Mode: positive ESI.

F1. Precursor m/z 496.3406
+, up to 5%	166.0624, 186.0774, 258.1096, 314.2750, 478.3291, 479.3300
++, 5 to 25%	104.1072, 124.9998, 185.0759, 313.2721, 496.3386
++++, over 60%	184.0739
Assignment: Lipid: LPC 16:0 (C24H50NO7P, [M+H]+). Retention 8.7 min.
Peak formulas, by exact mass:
- m/z 496.3386 precursor
- m/z 478.3291 C24H49NO6P+ (H2O lost)
- m/z 313.2721 C19H37O3+
- m/z 184.0739 C12H10NO+
- m/z 124.9998 C2H6O4P+
- m/z 104.1072 C5H14NO+

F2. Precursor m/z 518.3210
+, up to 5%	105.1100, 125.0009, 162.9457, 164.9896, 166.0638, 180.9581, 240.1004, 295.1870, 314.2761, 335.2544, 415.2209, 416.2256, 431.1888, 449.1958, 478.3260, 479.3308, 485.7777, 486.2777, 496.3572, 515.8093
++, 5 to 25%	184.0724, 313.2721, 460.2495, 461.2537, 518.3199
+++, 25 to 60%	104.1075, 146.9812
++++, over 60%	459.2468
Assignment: [M+Na]+ of LPC 16:0, C24H50NO7P. Retention 8.7 min.
Peak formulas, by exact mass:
- m/z 518.3199 precursor
- m/z 459.2468 C21H41NaO7P+ (C3H9N lost)
- m/z 313.2721 C19H37O3+
- m/z 146.9812 C2H5NaO4P+
- m/z 104.1075 C5H14NO+

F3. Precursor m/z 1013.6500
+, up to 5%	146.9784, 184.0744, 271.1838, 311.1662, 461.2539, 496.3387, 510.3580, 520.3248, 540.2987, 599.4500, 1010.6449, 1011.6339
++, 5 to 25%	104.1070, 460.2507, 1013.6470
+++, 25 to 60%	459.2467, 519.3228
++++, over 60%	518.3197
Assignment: Ion formula C48H100N2NaO14P2+; adduct and structure open. Likely class: Glycerophospholipids. Retention 8.7 min.
Peak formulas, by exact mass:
- m/z 1013.6470 precursor
- m/z 104.1070 C5H14NO+

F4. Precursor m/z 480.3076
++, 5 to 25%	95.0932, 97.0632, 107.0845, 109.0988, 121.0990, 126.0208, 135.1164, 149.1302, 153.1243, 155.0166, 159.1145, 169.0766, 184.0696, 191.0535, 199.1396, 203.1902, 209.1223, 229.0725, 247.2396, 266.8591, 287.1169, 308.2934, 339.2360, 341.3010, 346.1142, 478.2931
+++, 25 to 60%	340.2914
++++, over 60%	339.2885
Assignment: Ion formula C23H47NO7P+; adduct and structure open. Likely class: Glycerophospholipids. Retention 8.7 min.
Peak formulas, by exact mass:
- m/z 341.3010 C21H41O3+
- m/z 339.2885 C21H39O3+
- m/z 308.2934 C20H38NO+
- m/z 247.2396 C18H31+
- m/z 135.1164 C10H15+
- m/z 107.0845 C8H11+
- m/z 97.0632 C6H9O+

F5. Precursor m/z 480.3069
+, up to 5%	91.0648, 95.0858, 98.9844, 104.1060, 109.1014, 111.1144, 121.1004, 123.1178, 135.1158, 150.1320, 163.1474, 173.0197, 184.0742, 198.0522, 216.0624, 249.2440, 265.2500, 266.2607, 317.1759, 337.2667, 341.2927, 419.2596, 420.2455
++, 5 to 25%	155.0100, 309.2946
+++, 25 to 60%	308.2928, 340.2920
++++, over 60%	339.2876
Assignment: Fragments are those of a lysophosphatidylethanolamine. Mass fits LPE 18:1, C23H46NO7P, as [M+H]+. Double-bond position and branching are not determined. Retention 8.9 min.
Peak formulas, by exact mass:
- m/z 339.2876 C21H39O3+
- m/z 308.2928 C20H38NO+
- m/z 265.2500 C18H33O+
- m/z 198.0522 C5H13NO5P+
- m/z 173.0197 C3H10O6P+
- m/z 155.0100 C3H8O5P+

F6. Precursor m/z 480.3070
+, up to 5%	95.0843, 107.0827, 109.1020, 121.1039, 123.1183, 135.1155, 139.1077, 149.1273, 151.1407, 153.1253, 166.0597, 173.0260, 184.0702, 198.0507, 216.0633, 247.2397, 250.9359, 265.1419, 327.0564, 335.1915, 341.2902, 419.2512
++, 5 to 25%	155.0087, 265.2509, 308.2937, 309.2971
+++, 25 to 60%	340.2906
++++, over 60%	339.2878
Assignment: [M+H]+ of LPE 18:1, C23H46NO7P (rule-based lipid annotation). Double-bond position and branching are not determined. Retention 8.9 min.
Peak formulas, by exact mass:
- m/z 339.2878 C21H39O3+
- m/z 308.2937 C20H38NO+
- m/z 265.2509 C18H33O+
- m/z 155.0087 C3H8O5P+
- m/z 135.1155 C10H15+

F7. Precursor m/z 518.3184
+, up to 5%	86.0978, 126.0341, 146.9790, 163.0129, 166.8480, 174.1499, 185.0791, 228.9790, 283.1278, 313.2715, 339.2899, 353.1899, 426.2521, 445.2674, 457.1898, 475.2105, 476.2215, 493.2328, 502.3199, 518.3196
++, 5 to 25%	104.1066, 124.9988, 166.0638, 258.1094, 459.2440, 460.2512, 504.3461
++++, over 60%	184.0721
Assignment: Ion formula C24H50NNaO7P+; adduct and structure open. Retention 8.9 min.
Peak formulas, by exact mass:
- m/z 518.3196 precursor
- m/z 459.2440 C21H41NaO7P+ (C3H9N lost)
- m/z 339.2899 C21H39O3+
- m/z 166.0638 C12H8N+
- m/z 104.1066 C5H14NO+

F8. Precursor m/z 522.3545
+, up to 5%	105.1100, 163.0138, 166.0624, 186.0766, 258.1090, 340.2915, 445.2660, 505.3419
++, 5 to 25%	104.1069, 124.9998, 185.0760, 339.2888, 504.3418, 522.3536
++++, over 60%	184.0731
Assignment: Fragments are those of a lysophosphatidylcholine. Mass fits LPC 18:1, C26H52NO7P, as [M+H]+. Retention 8.9 min.
Peak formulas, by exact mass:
- m/z 522.3536 precursor
- m/z 504.3418 C26H51NO6P+ (H2O lost)
- m/z 339.2888 C21H39O3+
- m/z 184.0731 C5H15NO4P+
- m/z 124.9998 C2H6O4P+
- m/z 104.1069 C5H14NO+

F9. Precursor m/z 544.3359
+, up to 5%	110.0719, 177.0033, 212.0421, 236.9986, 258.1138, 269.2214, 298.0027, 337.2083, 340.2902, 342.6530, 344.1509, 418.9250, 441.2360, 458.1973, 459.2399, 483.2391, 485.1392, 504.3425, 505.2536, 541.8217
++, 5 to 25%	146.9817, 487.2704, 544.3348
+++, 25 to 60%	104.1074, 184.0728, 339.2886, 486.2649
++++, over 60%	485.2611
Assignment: Ion C26H52NNaO7P+, likely [M+Na]+ of C26H52NO7P; structure open. Likely class: Glycerophospholipids. Retention 8.9 min.
Peak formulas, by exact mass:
- m/z 544.3348 precursor
- m/z 485.2611 C23H43NaO7P+ (C3H9N lost)
- m/z 339.2886 C21H39O3+
- m/z 146.9817 C2H5NaO4P+
- m/z 104.1074 C5H14NO+

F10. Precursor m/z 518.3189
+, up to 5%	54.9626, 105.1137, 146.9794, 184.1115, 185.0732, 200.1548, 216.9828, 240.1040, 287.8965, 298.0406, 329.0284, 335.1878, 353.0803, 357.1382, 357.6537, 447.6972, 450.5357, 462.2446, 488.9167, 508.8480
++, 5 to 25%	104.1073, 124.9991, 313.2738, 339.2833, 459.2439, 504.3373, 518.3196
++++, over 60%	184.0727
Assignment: Ion formula C24H50NNaO7P+; adduct and structure open. Likely class: Glycerophospholipids. Retention 9.0 min.
Peak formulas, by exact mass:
- m/z 518.3196 precursor
- m/z 459.2439 C21H41NaO7P+ (C3H9N lost)
- m/z 339.2833 C19H40NaO3+
- m/z 313.2738 C19H37O3+
- m/z 104.1073 C5H14NO+

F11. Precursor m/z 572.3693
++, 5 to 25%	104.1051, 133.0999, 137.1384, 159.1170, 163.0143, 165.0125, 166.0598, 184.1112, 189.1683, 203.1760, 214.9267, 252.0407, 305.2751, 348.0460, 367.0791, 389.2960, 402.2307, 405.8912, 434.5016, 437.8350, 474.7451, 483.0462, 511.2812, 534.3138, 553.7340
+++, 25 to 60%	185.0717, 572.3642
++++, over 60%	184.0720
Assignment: Fragments are those of a lysophosphatidylcholine. Mass fits LPC 22:4, C30H54NO7P, as [M+H]+. Retention 9.2 min.
Peak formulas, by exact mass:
- m/z 572.3642 precursor
- m/z 252.0407 C11H11NO4P+
- m/z 184.1112 C13H14N+
- m/z 184.0720 C5H15NO4P+
- m/z 163.0143 C5H8O4P+
- m/z 159.1170 C12H15+
- m/z 133.0999 C10H13+
- m/z 104.1051 C5H14NO+

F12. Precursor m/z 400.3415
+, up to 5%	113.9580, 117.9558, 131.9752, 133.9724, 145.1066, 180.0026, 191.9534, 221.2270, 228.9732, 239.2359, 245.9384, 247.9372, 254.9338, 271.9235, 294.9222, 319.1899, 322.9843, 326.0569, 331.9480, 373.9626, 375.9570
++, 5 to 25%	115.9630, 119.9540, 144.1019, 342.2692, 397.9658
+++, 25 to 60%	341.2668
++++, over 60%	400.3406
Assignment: Ion formula C23H46NO4+; adduct and structure open. Likely class: Fatty Acyls. Retention 9.2 min.
Peak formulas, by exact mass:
- m/z 400.3406 precursor
- m/z 341.2668 C20H37O4+ (C3H9N lost)
- m/z 239.2359 C16H31O+
- m/z 144.1019 C7H14NO2+

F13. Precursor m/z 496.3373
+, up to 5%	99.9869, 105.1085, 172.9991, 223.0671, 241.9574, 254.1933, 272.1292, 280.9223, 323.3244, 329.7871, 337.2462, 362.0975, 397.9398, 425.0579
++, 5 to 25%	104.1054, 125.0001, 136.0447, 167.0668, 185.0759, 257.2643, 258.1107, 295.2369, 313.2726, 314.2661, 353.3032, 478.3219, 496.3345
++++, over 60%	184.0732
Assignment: LPC 16:0, C24H50NO7P, [M+H]+; lysophosphatidylcholine by its class-specific fragments. Retention 9.2 min.
Peak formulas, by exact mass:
- m/z 496.3345 precursor
- m/z 353.3032 C22H41O3+
- m/z 337.2462 C17H38O4P+
- m/z 314.2661 C18H36NO3+
- m/z 313.2726 C19H37O3+
- m/z 295.2369 C15H36O3P+
- m/z 184.0732 C5H15NO4P+
- m/z 172.9991 C6H6O4P+
- m/z 125.0001 C2H6O4P+
- m/z 104.1054 C5H14NO+

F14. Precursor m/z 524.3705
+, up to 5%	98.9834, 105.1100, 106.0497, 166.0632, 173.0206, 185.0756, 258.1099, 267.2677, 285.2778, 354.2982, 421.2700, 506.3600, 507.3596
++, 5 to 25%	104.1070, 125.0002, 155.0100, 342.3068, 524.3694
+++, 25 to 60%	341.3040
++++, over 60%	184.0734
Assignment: LPC 18:0, C26H54NO7P, [M+H]+; lysophosphatidylcholine by its class-specific fragments. Retention 9.4 min.
Peak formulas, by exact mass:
- m/z 524.3694 precursor
- m/z 506.3600 C26H53NO6P+ (H2O lost)
- m/z 354.2982 C21H40NO3+
- m/z 341.3040 C21H41O3+
- m/z 155.0100 C3H8O5P+
- m/z 125.0002 C2H6O4P+
- m/z 104.1070 C5H14NO+

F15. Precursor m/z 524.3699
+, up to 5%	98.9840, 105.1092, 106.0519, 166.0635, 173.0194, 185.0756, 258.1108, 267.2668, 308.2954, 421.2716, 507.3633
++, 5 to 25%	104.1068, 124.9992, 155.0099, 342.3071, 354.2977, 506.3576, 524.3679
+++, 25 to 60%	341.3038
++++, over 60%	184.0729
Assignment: Level 3: LPC 18:0 | C26H54NO7P | [M+H]+. Retention 9.5 min.
Peak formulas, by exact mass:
- m/z 524.3679 precursor
- m/z 506.3576 C26H53NO6P+ (H2O lost)
- m/z 354.2977 C21H40NO3+
- m/z 341.3038 C21H41O3+
- m/z 184.0729 C5H15NO4P+
- m/z 173.0194 C3H10O6P+
- m/z 155.0099 C3H8O5P+
- m/z 124.9992 C2H6O4P+
- m/z 104.1068 C5H14NO+

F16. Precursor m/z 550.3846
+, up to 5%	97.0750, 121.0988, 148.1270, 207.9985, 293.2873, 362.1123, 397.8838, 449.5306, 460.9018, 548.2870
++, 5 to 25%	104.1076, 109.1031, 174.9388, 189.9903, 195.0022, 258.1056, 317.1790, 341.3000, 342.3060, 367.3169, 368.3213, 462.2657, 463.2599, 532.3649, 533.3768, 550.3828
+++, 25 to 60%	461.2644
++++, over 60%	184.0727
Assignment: lysophosphatidylcholine; LPC 20:1; C28H56NO7P; [M+H]+. Retention 9.6 min.
Peak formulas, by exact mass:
- m/z 550.3828 precursor
- m/z 367.3169 C23H43O3+
- m/z 207.9985 C5H7NO6P+
- m/z 189.9903 C5H5NO5P+
- m/z 184.0727 C5H15NO4P+
- m/z 104.1076 C5H14NO+

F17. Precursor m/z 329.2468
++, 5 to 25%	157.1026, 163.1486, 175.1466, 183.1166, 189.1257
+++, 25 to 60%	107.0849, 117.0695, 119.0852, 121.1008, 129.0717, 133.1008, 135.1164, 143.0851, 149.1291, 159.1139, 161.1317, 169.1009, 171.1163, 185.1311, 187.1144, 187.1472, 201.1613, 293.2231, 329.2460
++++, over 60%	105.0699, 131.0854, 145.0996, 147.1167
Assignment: Tentative: FA 22:6 (C22H32O2, [M+H]+). Compound class: fatty acid. Retention 10.8 min.
Peak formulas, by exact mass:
- m/z 329.2460 precursor
- m/z 293.2231 C22H29+ (2 H2O lost)
- m/z 201.1613 C15H21+
- m/z 187.1472 C14H19+
- m/z 185.1311 C14H17+
- m/z 183.1166 C14H15+
- m/z 175.1466 C13H19+
- m/z 171.1163 C13H15+
- m/z 169.1009 C13H13+
- m/z 161.1317 C12H17+
- m/z 147.1167 C11H15+
- m/z 145.0996 C11H13+
- m/z 143.0851 C11H11+
- m/z 135.1164 C10H15+
- m/z 133.1008 C10H13+
- m/z 131.0854 C10H11+
- m/z 121.1008 C9H13+
- m/z 119.0852 C9H11+
- m/z 117.0695 C9H9+
- m/z 107.0849 C8H11+
- m/z 105.0699 C8H9+

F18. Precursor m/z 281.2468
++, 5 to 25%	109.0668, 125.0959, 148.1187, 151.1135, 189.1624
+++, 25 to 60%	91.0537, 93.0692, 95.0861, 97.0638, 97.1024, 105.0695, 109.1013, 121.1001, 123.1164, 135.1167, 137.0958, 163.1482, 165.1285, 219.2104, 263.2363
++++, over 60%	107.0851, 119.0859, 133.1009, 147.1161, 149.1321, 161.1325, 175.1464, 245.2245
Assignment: Ion formula C18H33O2+; adduct and structure open. Retention 11.0 min.
Peak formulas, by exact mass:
- m/z 263.2363 C18H31O+ (H2O lost)
- m/z 245.2245 C18H29+ (2 H2O lost)
- m/z 219.2104 C16H27+ (C2H6O2 lost)
- m/z 163.1482 C12H19+
- m/z 149.1321 C11H17+
- m/z 147.1161 C11H15+
- m/z 137.0958 C9H13O+
- m/z 135.1167 C10H15+
- m/z 133.1009 C10H13+
- m/z 125.0959 C8H13O+
- m/z 123.1164 C9H15+
- m/z 121.1001 C9H13+
- m/z 119.0859 C9H11+
- m/z 109.1013 C8H13+
- m/z 107.0851 C8H11+
- m/z 105.0695 C8H9+
- m/z 97.0638 C6H9O+
- m/z 95.0861 C7H11+
- m/z 93.0692 C7H9+
- m/z 91.0537 C7H7+

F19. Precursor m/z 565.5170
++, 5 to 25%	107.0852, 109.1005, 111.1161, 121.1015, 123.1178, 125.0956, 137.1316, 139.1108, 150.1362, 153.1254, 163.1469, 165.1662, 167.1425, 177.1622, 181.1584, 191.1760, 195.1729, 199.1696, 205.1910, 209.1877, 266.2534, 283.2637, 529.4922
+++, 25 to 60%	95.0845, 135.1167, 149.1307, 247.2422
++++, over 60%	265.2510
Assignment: Ion formula C36H69O4+; adduct and structure open. Retention 11.6 min.
Peak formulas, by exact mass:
- m/z 529.4922 C36H65O2+ (2 H2O lost)
- m/z 283.2637 C18H35O2+
- m/z 265.2510 C18H33O+
- m/z 247.2422 C18H31+
- m/z 209.1877 C14H25O+
- m/z 199.1696 C12H23O2+
- m/z 195.1729 C13H23O+
- m/z 181.1584 C12H21O+
- m/z 177.1622 C13H21+
- m/z 167.1425 C11H19O+
- m/z 163.1469 C12H19+
- m/z 153.1254 C10H17O+
- m/z 149.1307 C11H17+
- m/z 139.1108 C9H15O+
- m/z 137.1316 C10H17+
- m/z 135.1167 C10H15+
- m/z 125.0956 C8H13O+
- m/z 121.1015 C9H13+
- m/z 111.1161 C8H15+
- m/z 109.1005 C8H13+
- m/z 107.0852 C8H11+
- m/z 95.0845 C7H11+

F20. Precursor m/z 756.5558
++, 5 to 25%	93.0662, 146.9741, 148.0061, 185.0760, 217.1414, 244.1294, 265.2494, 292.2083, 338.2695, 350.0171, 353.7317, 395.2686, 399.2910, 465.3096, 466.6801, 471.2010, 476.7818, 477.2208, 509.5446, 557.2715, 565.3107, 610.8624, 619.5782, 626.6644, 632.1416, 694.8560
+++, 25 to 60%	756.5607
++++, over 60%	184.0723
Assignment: Lipid: PC 34:3 (C42H78NO8P, [M+H]+). Retention 12.5 min.
Peak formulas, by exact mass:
- m/z 465.3096 C27H46O4P+
- m/z 338.2695 C20H36NO3+
- m/z 292.2083 C14H30NO5+
- m/z 265.2494 C18H33O+
- m/z 244.1294 C8H23NO5P+
- m/z 217.1414 C11H21O4+
- m/z 184.0723 C5H15NO4P+

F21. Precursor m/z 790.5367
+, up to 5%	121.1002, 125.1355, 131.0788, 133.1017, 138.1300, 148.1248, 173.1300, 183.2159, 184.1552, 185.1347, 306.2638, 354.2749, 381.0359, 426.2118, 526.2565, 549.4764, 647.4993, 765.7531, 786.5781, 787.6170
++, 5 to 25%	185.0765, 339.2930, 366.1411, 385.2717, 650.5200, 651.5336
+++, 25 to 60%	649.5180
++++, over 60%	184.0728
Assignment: Ion formula C45H77NO8P+; adduct and structure open. Likely class: Glycerophospholipids. Retention 13.1 min.
Peak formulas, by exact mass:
- m/z 651.5336 C43H71O4+
- m/z 649.5180 C43H69O4+
- m/z 526.2565 C26H41NO8P+
- m/z 184.0728 C5H15NO4P+

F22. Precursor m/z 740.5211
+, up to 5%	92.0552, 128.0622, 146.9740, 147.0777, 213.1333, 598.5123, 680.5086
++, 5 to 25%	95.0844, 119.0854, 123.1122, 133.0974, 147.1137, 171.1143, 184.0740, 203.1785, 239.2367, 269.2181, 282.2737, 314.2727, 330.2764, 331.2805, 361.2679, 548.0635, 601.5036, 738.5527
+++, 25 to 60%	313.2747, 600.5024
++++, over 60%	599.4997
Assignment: Ion formula C41H75NO8P+; adduct and structure open. Likely class: Glycerophospholipids. Retention 13.1 min.
Peak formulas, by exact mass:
- m/z 599.4997 C39H67O4+
- m/z 331.2805 C19H39O4+
- m/z 330.2764 C22H36NO+
- m/z 313.2747 C22H35N+•
- m/z 239.2367 C16H31O+
- m/z 203.1785 C15H23+
- m/z 184.0740 C12H10NO+
- m/z 119.0854 C9H11+
- m/z 95.0844 C7H11+

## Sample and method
Organism or sample type: Mus musculus
MS platform: maXis
Preparation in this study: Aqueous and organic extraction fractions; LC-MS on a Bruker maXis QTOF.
Extract: aqueous
Study: Mouse dataset
Keywords: Mouse
Accession: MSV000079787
